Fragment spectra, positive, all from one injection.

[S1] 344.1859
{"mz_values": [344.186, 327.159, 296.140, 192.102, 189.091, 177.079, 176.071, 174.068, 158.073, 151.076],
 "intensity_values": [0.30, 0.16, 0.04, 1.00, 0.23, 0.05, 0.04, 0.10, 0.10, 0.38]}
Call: Main product ions: 192.102 C11H14NO2+, 189.091 C12H13O2+, 151.076 C9H11O2+. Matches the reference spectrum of Tetrahydropapaverine. Formula C20H25NO4, ion [M+H]+, structure COc1ccc(CC2NCCc3cc(OC)c(OC)cc32)cc1OC. Class: Organoheterocyclic compounds / Isoquinolines and derivatives. Energy setting: 27.5.

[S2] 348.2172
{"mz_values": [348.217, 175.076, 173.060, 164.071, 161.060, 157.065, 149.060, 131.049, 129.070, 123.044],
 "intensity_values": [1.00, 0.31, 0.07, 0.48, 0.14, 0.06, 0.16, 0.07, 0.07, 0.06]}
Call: Assigned ions: 175.076 C11H11O2+, 164.071 C9H10NO2+, 161.060 C10H9O2+, 149.060 C9H9O2+. The ion is C20H30NO4+. Energy setting: 27.5.

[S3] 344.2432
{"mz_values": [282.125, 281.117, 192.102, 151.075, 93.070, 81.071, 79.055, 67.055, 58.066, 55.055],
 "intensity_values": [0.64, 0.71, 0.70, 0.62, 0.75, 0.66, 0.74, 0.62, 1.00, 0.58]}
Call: Fragments: 93.070 C7H9+, 81.071 C6H9+, 79.055 C6H7+. The ion is C18H34NO5+. Energy setting: 27.5.

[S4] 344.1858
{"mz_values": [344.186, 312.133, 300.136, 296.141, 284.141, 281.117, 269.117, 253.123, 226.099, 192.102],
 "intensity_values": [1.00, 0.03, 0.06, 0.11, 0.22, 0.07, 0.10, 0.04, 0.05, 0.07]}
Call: Fragments: 281.117 C18H17O3+, 269.117 C17H17O3+, 253.123 C17H17O2+, 192.102 C11H14NO2+. The ion is C20H26NO4+. Energy setting: 27.5.

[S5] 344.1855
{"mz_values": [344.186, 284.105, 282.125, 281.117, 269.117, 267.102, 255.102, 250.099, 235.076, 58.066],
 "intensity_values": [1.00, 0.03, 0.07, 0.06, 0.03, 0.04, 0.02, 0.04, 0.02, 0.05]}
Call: Assigned ions: 281.117 C18H17O3+, 269.117 C17H17O3+, 267.102 C17H15O3+, 58.066 C3H8N+. The ion is C20H26NO4+. Energy setting: 27.5.

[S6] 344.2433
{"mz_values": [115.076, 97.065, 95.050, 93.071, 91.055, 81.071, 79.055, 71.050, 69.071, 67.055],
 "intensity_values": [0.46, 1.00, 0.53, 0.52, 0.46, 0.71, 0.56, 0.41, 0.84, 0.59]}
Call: Fragment formulas: 97.065 C6H9O+, 69.071 C5H9+. The ion is C18H34NO5+. Energy setting: 27.5.

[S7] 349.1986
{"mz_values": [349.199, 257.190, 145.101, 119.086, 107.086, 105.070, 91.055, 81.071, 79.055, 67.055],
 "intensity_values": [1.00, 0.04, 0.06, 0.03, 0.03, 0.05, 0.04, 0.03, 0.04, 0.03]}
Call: Fragment formulas: 145.101 C11H13+, 105.070 C8H9+, 91.055 C7H7+. Likely formula C18H30O5 ([M+Na]+, ion C18H30NaO5+). Energy setting: 27.5.

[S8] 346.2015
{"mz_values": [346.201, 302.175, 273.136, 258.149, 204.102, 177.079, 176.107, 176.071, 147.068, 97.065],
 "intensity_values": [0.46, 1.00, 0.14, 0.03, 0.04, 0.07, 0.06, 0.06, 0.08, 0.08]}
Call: Fragment formulas: 302.175 C18H24NO3+, 97.065 C6H9O+. The ion is C20H28NO4+. Energy setting: 27.5.

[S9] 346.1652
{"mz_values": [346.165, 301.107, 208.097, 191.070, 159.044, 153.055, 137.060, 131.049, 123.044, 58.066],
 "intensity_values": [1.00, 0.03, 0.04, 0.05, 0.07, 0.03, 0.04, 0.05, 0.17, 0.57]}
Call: Fragment formulas: 159.044 C10H7O2+, 123.044 C7H7O2+, 58.066 C3H8N+. Likely formula C19H24NO5 ([M]+, ion C19H24NO5+). Class: Isoquinolines and derivatives. Energy setting: 27.5.

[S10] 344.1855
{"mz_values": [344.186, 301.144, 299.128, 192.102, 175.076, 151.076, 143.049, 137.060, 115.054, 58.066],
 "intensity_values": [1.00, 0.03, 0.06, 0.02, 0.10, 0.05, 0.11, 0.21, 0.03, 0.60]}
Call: Assigned ions: 137.060 C8H9O2+, 58.066 C3H8N+. Tembetarine, COc1ccc(CC2c3cc(O)c(OC)cc3CC[N+]2(C)C)cc1O or a close isomer (C20H26NO4, [M]+). Class: Isoquinolines and derivatives. Energy setting: 27.5.
Possible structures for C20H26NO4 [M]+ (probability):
Tembetarine, COc1ccc(CC2c3cc(O)c(OC)cc3CC[N+]2(C)C)cc1O: 0.09
COc1cc(CC2c3cc(O)c(OC)cc3CC[N+]2(C)C)ccc1O: 0.09
COc1ccc(CC2c3cc(OC)c(O)cc3CC[N+]2(C)C)cc1O: 0.03
not listed: 0.79

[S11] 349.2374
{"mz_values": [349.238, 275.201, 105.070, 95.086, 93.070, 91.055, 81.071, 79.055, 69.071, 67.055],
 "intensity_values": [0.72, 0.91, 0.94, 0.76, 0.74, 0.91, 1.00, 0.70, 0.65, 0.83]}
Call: The ion is C21H33O4+. Energy setting: 27.5.
Possible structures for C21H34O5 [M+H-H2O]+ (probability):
CCC=CCC1C(=O)C=CC1CCCCCCCC(=O)OCC(O)CO: 0.38
not listed: 0.62

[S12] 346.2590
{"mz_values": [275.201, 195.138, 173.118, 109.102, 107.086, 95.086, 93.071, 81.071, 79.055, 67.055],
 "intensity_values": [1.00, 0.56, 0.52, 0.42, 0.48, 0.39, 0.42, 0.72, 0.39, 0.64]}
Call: Main product ions: 275.201 C18H27O2+, 173.118 C9H17O3+, 81.071 C6H9+, 67.055 C5H7+. Likely formula C18H32O5 ([M+NH4]+, ion C18H36NO5+). Class: Fatty Acyls. Energy setting: 27.5.

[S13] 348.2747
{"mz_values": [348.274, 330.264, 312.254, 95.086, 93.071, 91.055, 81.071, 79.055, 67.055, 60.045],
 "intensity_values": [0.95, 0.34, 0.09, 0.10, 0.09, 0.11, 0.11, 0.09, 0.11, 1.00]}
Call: Likely formula C18H37NO5 ([M+H]+, ion C18H38NO5+). Energy setting: 27.5.

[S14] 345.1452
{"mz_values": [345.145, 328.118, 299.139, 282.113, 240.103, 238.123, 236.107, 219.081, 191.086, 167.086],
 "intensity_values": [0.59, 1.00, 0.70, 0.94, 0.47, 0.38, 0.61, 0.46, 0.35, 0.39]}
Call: Fragment formulas: 328.118 C18H18NO5+, 282.113 C17H16NO3+. Likely formula C18H20N2O5 ([M+H]+, ion C18H21N2O5+). Class: Carboxylic acids and derivatives. Energy setting: 27.5.
Possible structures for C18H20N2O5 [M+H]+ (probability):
NC(Cc1cccc(-c2cc(CC(N)C(=O)O)ccc2O)c1)C(=O)O (in silico): 0.09
NC(Cc1ccccc1-c1cc(O)ccc1CC(N)C(=O)O)C(=O)O: 0.04
NC(Cc1ccc(-c2cc(CC(N)C(=O)O)ccc2O)cc1)C(=O)O (in silico): 0.03
not listed: 0.84

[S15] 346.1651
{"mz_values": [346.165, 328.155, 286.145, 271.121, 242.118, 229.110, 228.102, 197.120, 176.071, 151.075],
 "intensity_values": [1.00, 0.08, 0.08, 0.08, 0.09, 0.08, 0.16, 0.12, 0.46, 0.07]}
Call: Assigned ions: 328.155 C19H22NO4+, 286.145 C17H20NO3+, 242.118 C15H16NO2+, 228.102 C14H14NO2+, 176.071 C10H10NO2+, 151.075 C9H11O2+. Likely formula C19H23NO5 ([M+H]+, ion C19H24NO5+). Energy setting: 27.5.

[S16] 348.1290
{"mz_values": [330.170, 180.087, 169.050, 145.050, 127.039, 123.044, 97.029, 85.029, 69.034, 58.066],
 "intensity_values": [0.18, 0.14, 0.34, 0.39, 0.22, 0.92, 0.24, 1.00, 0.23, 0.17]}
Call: Fragment formulas: 169.050 C8H9O4+, 145.050 C6H9O4+, 123.044 C7H7O2+, 85.029 C4H5O2+. Likely formula C14H18O9 ([M+NH4]+, ion C14H22NO9+). Class: Organooxygen compounds. Energy setting: 27.5.
Possible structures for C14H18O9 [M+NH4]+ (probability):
O=C(O)Cc1ccc(O)c(OC2OC(CO)C(O)C(O)C2O)c1: 0.17
O=C(O)Cc1ccc(O)cc1OC1OC(CO)C(O)C(O)C1O: 0.15
Phenylacetic acid + 2O, O-Hex, O=C(O)Cc1cc(O)ccc1OC1OC(CO)C(O)C(O)C1O: 0.05
O=C(O)Cc1ccc(OC2OC(CO)C(O)C(O)C2O)c(O)c1 (in silico): 0.05
not listed: 0.58

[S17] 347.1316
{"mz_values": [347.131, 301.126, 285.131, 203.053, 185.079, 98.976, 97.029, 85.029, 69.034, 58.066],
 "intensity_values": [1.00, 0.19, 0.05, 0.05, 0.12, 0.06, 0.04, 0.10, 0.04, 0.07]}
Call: Likely formula C13H24O9 ([M+Na]+, ion C13H24NaO9+). Energy setting: 27.5.

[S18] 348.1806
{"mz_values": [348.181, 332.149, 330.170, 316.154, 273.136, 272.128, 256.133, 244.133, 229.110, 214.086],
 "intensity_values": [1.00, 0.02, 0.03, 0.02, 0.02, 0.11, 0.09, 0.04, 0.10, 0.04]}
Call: Likely formula C19H25NO5 ([M+H]+, ion C19H26NO5+). Energy setting: 27.5.
Possible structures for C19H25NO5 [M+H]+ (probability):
COc1cc2c(cc1OC)C13C(=CC(O)C(OC)C1O)CCN3CC2 (in silico): 0.05
COc1cc2c(cc1OC)C13CC(OC)C(O)C=C1CCN3CC2O: 0.05
COc1cc2c(cc1OC)C13CC(OC)C(O)C=C1C(O)CN3CC2 (in silico): 0.05
COc1cc2c(cc1OC)C13CC(OC)C(O)C(O)C1=CCN3CC2 (in silico): 0.03
not listed: 0.82

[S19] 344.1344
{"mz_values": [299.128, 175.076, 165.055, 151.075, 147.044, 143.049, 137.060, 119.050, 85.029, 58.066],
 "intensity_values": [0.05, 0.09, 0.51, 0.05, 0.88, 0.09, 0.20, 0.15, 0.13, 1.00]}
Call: Fragments: 165.055 C9H9O3+, 147.044 C9H7O2+. The ion is C15H22NO8+. Energy setting: 27.5.

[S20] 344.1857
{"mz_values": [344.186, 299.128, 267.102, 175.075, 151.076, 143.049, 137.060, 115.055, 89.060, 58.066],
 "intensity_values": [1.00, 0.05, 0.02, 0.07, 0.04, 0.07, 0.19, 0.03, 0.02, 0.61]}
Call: Assigned ions: 137.060 C8H9O2+, 58.066 C3H8N+. Tembetarine, COc1ccc(CC2c3cc(O)c(OC)cc3CC[N+]2(C)C)cc1O or a close isomer (C20H26NO4, [M]+). Class: Isoquinolines and derivatives. Energy setting: 27.5.
Possible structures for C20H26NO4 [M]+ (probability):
Tembetarine, COc1ccc(CC2c3cc(O)c(OC)cc3CC[N+]2(C)C)cc1O: 0.09
COc1cc(CC2c3cc(O)c(OC)cc3CC[N+]2(C)C)ccc1O: 0.09
COc1ccc(CC2c3cc(OC)c(O)cc3CC[N+]2(C)C)cc1O: 0.03
not listed: 0.79

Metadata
Species named by the depositors: Erythrina variegata
Acquired on: Q Exactive
Title: Reference metabolome of Erythrina variegata, several tissues, redundant spectra removed
